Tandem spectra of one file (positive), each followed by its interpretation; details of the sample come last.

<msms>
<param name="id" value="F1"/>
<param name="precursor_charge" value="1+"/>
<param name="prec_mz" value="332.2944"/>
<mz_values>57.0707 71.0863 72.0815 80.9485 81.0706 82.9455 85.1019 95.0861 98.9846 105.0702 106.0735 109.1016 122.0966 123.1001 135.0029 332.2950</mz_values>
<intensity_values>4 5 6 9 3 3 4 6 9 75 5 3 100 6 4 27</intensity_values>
<label>"" "C5H11+" "C4H10N+" "" "" "" "" "C7H11+" "" "C8H9+" "" "" "C8H12N+" "" "" "precursor"</label>
</msms>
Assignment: Ion C22H38NO+, likely [M+H]+ of C22H37NO; structure open. Class: Fatty Acyls. Confidence 0.96. Retention time: 309 s.
Structure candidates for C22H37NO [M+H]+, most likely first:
- 0.30 phenylethylamide 331, CCCCCCCCCCCCCC(=O)NCCc1ccccc1
- 0.70 none of these

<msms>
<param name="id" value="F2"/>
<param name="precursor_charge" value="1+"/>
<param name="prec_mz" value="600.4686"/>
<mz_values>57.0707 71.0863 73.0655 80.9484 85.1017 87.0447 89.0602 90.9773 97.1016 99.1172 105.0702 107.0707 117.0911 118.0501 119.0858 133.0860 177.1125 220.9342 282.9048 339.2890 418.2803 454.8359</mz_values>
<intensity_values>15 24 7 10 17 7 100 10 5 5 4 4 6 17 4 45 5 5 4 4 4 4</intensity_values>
<label>"C4H9+" "C5H11+" "C4H9O+" "" "C6H13+" "C4H7O2+" "C4H9O2+" "" "C7H13+" "C7H15+" "" "C4H11O3+" "C6H13O2+" "" "" "C6H13O3+" "C8H17O4+" "" "" "" "" ""</label>
</msms>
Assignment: Tentative: Polidocanol (C30H62O10, [M+NH4]+), CCCCCCCCCCCCOCCOCCOCCOCCOCCOCCOCCOCCOCCO, or a close isomer. Branching and double-bond position are not determined by this spectrum. (Organic oxygen compounds > Organooxygen compounds). Retention time: 187 s.

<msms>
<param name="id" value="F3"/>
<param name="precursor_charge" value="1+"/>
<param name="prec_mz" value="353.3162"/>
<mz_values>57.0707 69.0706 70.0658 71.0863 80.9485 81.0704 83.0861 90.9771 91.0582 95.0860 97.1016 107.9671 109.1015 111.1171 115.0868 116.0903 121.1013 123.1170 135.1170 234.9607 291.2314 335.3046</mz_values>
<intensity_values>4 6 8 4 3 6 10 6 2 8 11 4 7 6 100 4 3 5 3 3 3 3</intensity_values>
<label>"" "C5H9+" "C4H8N+" "" "" "C6H9+" "C6H11+" "" "" "C7H11+" "C7H13+" "" "C8H13+" "C8H15+" "C5H11N2O+" "" "" "" "" "" "" ""</label>
</msms>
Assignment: Ion formula probably C21H41N2O2+. Confidence 0.89. Retention time: 287 s.

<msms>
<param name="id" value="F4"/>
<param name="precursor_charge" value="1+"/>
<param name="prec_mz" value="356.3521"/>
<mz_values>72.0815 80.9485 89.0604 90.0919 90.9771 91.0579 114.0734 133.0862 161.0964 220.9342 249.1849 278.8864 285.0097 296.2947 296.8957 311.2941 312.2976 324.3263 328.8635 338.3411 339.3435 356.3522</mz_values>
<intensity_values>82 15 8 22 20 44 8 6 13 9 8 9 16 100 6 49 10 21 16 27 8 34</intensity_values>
<label>"C4H10N+" "" "" "C4H12NO+" "" "" "" "" "" "" "" "" "" "C19H38NO+ loss of C3H8O" "" "C20H39O2+ loss of C2H7N" "" "C21H42NO+ loss of CH4O" "" "C22H44NO+ loss of H2O" "" "precursor"</label>
</msms>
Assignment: Ion formula C22H46NO2+; adduct and structure open. Confidence 0.97. Retention time: 303 s.

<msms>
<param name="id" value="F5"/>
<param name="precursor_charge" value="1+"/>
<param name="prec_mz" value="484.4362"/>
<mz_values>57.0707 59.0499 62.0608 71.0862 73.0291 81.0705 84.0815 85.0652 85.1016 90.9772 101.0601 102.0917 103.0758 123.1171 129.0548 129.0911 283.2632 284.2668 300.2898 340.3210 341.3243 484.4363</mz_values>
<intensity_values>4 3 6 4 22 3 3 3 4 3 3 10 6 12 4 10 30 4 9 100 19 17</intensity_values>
<label>"C4H9+" "" "C2H8NO+" "C5H11+" "C3H5O2+" "" "" "" "C6H13+" "" "" "C5H12NO+" "C5H11O2+" "" "" "C7H13O2+" "C18H35O2+" "" "C18H38NO2+ loss of C11H20O2" "C21H42NO2+ loss of C8H16O2" "" "precursor"</label>
</msms>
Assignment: Ion formula probably C29H58NO4+. Confidence 0.88. Retention time: 283 s.

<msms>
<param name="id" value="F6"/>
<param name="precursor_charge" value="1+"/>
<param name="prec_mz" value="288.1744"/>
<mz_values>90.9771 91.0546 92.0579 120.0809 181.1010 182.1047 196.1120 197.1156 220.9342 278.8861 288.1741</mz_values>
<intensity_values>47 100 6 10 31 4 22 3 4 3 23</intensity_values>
<label>"" "C7H7+ benzyl/tropylium" "" "C8H10N+ loss of C13H12" "C14H13+ loss of C7H9N" "" "C14H14N+ loss of C7H8" "" "" "" "precursor"</label>
</msms>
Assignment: C21H21N, seen as [M+H]+; assigned to Tribenzylamine, c1ccc(CN(Cc2ccccc2)Cc2ccccc2)cc1. Class: Benzene and substituted derivatives. Confidence 0.96. Retention time: 220 s.
Structure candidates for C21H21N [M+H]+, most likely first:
- 0.96 Tribenzylamine, c1ccc(CN(Cc2ccccc2)Cc2ccccc2)cc1
- 0.04 none of these

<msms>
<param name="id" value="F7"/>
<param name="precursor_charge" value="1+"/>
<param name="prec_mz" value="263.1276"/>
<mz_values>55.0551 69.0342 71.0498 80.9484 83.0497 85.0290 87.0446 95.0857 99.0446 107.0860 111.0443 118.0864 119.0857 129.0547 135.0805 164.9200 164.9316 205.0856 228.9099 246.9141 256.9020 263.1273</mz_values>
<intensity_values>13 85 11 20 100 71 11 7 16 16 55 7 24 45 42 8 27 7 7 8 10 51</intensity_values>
<label>"C4H7+" "C4H5O+ loss of C11H14O3" "C4H7O+ loss of C11H12O3" "" "C5H7O+ loss of C10H12O3" "C4H5O2+ loss of C11H14O2" "C4H7O2+ loss of C11H12O2" "C7H11+ loss of C8H8O4" "C5H7O2+ loss of C10H12O2" "C8H11+ loss of C7H8O4" "C6H7O2+ loss of C9H12O2" "" "C9H11+ loss of C6H8O4" "C6H9O3+ loss of C9H10O" "C9H11O+ loss of C6H8O3" "" "" "C12H13O3+ loss of C3H6O" "" "" "" "precursor"</label>
</msms>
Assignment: Ion formula C15H19O4+; adduct and structure open. Confidence 0.97. Retention time: 181 s.

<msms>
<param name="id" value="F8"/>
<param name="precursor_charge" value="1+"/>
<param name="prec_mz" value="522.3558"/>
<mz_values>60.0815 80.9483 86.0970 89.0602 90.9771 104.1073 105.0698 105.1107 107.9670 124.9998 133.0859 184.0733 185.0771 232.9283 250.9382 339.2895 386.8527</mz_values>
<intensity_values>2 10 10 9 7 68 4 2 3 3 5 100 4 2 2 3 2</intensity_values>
<label>"" "" "C5H12N+" "" "" "C5H14NO+" "" "" "" "" "" "C5H15NO4P+" "" "" "" "" ""</label>
</msms>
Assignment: [M+H]+ of LPC 18:1, C26H52NO7P (rule-based lipid annotation). Retention time: 228 s.

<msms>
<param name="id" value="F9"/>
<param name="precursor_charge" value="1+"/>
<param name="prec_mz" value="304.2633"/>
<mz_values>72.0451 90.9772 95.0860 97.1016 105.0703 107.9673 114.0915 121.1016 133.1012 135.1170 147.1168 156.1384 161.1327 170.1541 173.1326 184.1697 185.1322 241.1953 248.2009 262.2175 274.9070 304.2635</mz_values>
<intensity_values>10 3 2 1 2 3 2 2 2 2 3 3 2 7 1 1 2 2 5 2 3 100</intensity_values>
<label>"C3H6NO+" "" "C7H11+" "C7H13+" "C8H9+ loss of C12H25NO" "" "C6H12NO+ loss of C14H22" "C9H13+ loss of C11H21NO" "C10H13+ loss of C10H21NO" "C10H15+ loss of C10H19NO" "C11H15+ loss of C9H19NO" "C9H18NO+ loss of C11H16" "C12H17+ loss of C8H17NO" "C10H20NO+ loss of C10H14" "C13H17+ loss of C7H17NO" "C11H22NO+ loss of C9H12" "" "C18H25+ loss of C2H9NO" "C16H26NO+ loss of C4H8" "C17H28NO+ loss of C3H6" "" "precursor"</label>
</msms>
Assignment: Ion formula C20H34NO+; adduct and structure open. Confidence 0.98. Retention time: 184 s.

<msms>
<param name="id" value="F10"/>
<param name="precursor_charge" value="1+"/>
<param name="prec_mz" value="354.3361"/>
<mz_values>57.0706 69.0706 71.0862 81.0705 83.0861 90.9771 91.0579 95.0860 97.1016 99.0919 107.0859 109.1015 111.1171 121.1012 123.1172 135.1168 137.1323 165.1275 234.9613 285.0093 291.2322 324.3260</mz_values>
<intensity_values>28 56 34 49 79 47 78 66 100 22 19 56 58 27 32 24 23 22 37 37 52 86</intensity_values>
<label>"C4H9+" "C5H9+" "C5H11+" "C6H9+" "C6H11+" "" "" "C7H11+" "C7H13+" "" "C8H11+" "C8H13+" "C8H15+" "C9H13+" "" "C10H15+" "C10H17+" "C11H17O+ loss of C11H27NO" "" "" "" "C21H42NO+ loss of CH2O"</label>
</msms>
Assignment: Ion formula C22H44NO2+; adduct and structure open. Confidence 0.94. Retention time: 278 s.

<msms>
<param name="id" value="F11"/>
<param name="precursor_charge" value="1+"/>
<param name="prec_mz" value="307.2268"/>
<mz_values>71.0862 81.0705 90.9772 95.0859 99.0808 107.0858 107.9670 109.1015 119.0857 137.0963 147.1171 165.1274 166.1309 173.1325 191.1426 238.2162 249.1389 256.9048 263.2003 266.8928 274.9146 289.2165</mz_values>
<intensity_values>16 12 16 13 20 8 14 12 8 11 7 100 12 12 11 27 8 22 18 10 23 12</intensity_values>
<label>"C5H11+" "C6H9+" "" "C7H11+" "C6H11O+" "C8H11+" "" "C8H13+ loss of C11H18O3" "C9H11+ loss of C10H20O3" "C9H13O+ loss of C10H18O2" "C11H15+ loss of C8H16O3" "C11H17O+ loss of C8H14O2" "" "C13H17+ loss of C6H14O3" "C13H19O+ loss of C6H12O2" "" "" "" "C17H27O2+ loss of C2H4O" "" "" "C19H29O2+ loss of H2O"</label>
</msms>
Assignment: Ion formula C19H31O3+; adduct and structure open. Confidence 0.97. Retention time: 188 s.

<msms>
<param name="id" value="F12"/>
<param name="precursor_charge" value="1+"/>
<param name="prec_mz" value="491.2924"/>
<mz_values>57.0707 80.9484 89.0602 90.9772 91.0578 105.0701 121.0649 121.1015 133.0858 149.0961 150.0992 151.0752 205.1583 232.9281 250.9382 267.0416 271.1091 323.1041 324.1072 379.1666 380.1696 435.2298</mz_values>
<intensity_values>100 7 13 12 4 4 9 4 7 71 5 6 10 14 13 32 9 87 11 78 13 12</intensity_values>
<label>"C4H9+" "" "" "" "" "C8H9+" "C8H9O+" "C9H13+" "" "C10H13O+" "" "C9H11O2+" "C14H21O+" "" "" "C12H12O5P+" "C13H20O4P+" "C16H20O5P+ loss of C12H24" "" "C20H28O5P+ loss of C8H16" "" "C24H36O5P+ loss of C4H8"</label>
</msms>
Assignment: Ion C28H44O5P+, likely [M+H]+ of C28H43O5P; structure open. Confidence 0.93. Retention time: 201 s.

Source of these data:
Sample origin: Mus musculus
MS platform: Q Exactive Plus
Material: cells
Treatment: acetamiprid
Strain: Neuro-2a
Dataset: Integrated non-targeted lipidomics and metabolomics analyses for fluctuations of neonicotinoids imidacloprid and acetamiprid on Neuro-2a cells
